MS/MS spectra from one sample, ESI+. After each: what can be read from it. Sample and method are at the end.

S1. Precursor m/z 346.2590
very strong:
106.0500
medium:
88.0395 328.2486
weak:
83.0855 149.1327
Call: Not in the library, but it fragments like FA 15:1 amide of serine offset by +18.0106 = +H2O. Ion formula C18H36NO5+. Likely change: water added: a hydrated form, or a less dehydrated ion of the same compound. Treat the relationship as a lead only. It comes off at 5.0 min.

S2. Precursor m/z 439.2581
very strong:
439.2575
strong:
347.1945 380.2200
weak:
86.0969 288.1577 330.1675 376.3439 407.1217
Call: Unknown. It comes off at 4.0 min.

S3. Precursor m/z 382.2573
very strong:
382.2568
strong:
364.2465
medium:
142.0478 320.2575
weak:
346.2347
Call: Peaks explained: 364.2465 C19H35NNaO4+, 320.2575 C18H35NNaO2+, 142.0478 C4H9NNaO3+. C19H37NNaO5+; most likely C19H37NO5 as [M+Na]+. No structure assigned. It comes off at 4.1 min.
Structure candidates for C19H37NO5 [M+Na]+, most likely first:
CCCCCCCCCCCCC(O)CC(=O)NC(C(=O)O)C(C)O (in silico) (0.14)
other (0.86)

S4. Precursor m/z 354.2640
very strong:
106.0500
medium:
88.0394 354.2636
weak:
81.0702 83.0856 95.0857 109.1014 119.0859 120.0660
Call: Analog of FA 19:1 amide of serine; mass difference -30.0470, -C2H6. Ion C20H36NO4+, neutral C20H35NO4. The scaffold is a hypothesis. It comes off at 4.3 min.

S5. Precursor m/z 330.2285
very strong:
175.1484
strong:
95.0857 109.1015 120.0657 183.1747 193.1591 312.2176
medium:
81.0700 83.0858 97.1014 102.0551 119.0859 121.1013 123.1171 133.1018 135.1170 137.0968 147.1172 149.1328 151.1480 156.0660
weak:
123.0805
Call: C17H32NO5+; most likely C17H31NO5 as [M+H]+. No structure assigned. It comes off at 4.2 min.

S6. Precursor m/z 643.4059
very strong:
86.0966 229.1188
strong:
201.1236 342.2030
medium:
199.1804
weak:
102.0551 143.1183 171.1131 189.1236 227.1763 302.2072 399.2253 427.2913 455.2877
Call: C30H55N6O9+; most likely C30H54N6O9 as [M+H]+. No structure assigned. It comes off at 3.0 min.

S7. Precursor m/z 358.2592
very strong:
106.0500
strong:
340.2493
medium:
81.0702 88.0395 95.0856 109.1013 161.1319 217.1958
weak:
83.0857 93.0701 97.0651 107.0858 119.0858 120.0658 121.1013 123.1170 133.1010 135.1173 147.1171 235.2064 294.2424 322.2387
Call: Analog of FA 13:1 amide of serine; mass difference +58.0419, +C3H6O. That gives C19H35NO5 ([M+H]+). The formula is firmer than the structure. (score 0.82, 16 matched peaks). It comes off at 4.5 min.

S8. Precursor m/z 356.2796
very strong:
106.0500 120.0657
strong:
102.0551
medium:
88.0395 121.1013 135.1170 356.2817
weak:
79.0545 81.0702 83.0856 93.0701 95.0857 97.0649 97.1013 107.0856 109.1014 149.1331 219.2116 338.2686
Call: Fragments: 120.0657 C4H10NO3+, 106.0500 C3H8NO3+, 102.0551 C4H8NO2+. [M+H]+ of FA 17:1 amide of serine, C20H37NO4. It comes off at 5.4 min.

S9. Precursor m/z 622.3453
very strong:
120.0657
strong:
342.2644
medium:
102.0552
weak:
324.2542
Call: C29H52NO13+; most likely C29H51NO13 as [M+H]+. No structure assigned. It comes off at 3.7 min.

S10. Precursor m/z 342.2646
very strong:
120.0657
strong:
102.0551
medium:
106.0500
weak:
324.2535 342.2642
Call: The ion is C19H36NO4+. It comes off at 4.3 min.

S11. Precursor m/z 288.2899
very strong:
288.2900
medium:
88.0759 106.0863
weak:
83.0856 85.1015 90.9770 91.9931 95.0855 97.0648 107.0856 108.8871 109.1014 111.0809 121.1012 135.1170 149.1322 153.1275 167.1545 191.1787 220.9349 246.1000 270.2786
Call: The ion is C17H38NO2+. It comes off at 4.8 min.

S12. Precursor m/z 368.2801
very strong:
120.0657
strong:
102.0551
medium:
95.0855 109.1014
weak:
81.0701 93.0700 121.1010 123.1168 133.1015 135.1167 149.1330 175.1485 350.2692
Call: Assigned ions: 350.2692 C21H36NO3+, 175.1485 C13H19+, 120.0657 C4H10NO3+, 109.1014 C8H13+, 102.0551 C4H8NO2+, 95.0855 C7H11+. The ion is C21H38NO4+. Likely class: Carboxylic acids and derivatives. It comes off at 4.9 min.

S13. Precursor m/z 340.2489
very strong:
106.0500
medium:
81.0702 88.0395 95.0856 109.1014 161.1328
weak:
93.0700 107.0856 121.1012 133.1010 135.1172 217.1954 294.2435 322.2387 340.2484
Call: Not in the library, but it fragments like FA 22:2 amide of serine offset by -84.0939 = -C6H12. Likely C19H33NO4, observed as [M+H]+. Suggests C6H12 fewer (shorter chain). It comes off at 4.6 min.

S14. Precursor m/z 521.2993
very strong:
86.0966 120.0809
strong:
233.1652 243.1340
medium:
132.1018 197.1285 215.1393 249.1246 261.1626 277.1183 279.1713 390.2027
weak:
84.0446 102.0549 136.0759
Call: C26H41N4O7+; most likely C26H40N4O7 as [M+H]+. No structure assigned. It comes off at 3.0 min.

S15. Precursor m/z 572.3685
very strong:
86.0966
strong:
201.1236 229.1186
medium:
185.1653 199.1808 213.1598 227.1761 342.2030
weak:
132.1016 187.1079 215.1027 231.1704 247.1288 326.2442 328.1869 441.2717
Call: C27H50N5O8+; most likely C27H49N5O8 as [M+H]+. No structure assigned. It comes off at 3.0 min.

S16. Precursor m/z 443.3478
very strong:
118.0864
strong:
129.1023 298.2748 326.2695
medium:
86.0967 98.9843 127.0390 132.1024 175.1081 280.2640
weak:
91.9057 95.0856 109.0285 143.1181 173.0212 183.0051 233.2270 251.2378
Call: C24H47N2O5+; most likely C24H46N2O5 as [M+H]+. No structure assigned. Likely class: Carboxylic acids and derivatives. It comes off at 5.4 min.
Structure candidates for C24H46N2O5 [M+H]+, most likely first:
CCCCCCCCCCCCCCC(O)CC(=O)NCC(=O)NC(C(=O)O)C(C)C (in silico) (0.22)
other (0.78)

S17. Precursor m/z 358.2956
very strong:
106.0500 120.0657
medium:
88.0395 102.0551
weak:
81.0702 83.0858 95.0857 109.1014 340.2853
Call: The ion is C20H40NO4+. Likely class: Carboxylic acids and derivatives. It comes off at 5.5 min.

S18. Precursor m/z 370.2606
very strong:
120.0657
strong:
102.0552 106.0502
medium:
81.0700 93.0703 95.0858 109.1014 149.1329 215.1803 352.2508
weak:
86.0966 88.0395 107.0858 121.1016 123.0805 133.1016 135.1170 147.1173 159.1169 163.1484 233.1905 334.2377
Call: C20H36NO5+; most likely C20H35NO5 as [M+H]+. No structure assigned. Likely class: Carboxylic acids and derivatives. It comes off at 3.3 min.

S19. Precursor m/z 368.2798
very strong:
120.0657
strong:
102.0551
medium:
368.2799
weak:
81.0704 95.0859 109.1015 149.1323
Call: The ion is C21H38NO4+. It comes off at 4.5 min.

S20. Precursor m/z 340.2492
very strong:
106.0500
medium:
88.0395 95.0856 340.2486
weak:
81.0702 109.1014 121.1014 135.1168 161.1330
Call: Main product ions: 106.0500 C3H8NO3+, 95.0856 C7H11+, 88.0395 C3H6NO2+, 81.0702 C6H9+. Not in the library, but it fragments like FA 17:1 amide of serine offset by -16.0313 = -CH4. Ion C19H34NO4+, neutral C19H33NO4. It comes off at 4.0 min.

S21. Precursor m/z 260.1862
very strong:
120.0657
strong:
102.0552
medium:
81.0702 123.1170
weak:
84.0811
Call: The ion is C13H26NO4+. It comes off at 3.7 min.

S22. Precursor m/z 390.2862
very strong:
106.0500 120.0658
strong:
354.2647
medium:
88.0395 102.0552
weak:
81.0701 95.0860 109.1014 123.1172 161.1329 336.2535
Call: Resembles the [M+H]+ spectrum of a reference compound (CCCCCCCCCCCCCCCC(=O)NC(CCO)C(=O)O, m/z 358.2952); the precursor differs by +O2. Formula C20H39NO6, [M+H]+. Most simply two more oxygens, position undetermined. The scaffold is a hypothesis. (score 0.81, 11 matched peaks). It comes off at 3.4 min.

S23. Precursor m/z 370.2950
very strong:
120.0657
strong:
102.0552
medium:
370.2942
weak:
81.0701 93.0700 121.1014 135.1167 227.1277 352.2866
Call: The ion is C21H40NO4+. It comes off at 5.5 min.

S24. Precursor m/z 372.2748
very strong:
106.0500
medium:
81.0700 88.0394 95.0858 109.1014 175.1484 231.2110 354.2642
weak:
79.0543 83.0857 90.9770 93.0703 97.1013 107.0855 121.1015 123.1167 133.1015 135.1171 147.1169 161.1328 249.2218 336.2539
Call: Fragment formulas: 354.2642 C20H36NO4+, 109.1014 C8H13+, 106.0500 C3H8NO3+, 95.0858 C7H11+, 88.0394 C3H6NO2+, 81.0700 C6H9+. Level 3: related to FA 15:1 amide of serine, with +C2H4O (+44.0262 Da). So [M+H]+ of C20H37NO5. Treat the relationship as a lead only. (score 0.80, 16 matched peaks). It comes off at 4.8 min.

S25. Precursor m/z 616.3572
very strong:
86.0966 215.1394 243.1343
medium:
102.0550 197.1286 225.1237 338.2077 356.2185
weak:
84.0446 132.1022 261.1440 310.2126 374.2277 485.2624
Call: C28H50N5O10+; most likely C28H49N5O10 as [M+H]+. No structure assigned. It comes off at 3.0 min.

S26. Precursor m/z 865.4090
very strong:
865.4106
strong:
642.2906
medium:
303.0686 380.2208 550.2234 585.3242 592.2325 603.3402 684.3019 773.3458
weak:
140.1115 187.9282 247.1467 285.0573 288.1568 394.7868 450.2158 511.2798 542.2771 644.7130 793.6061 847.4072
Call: No annotation. It comes off at 4.3 min.

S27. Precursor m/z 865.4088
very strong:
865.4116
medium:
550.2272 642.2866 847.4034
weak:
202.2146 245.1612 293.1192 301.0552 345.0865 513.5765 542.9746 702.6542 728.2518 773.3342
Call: No confident match or formula. It comes off at 4.5 min.

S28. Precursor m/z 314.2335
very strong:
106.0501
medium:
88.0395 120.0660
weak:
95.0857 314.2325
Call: Main product ions: 120.0660 C4H10NO3+, 106.0501 C3H8NO3+. The ion is C17H32NO4+. Likely class: Carboxylic acids and derivatives. It comes off at 3.7 min.

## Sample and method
Organism: Bacillus subtilis
Instrument: Q Exactive
Data set: Bacillus-Fungus interaction IV
Repository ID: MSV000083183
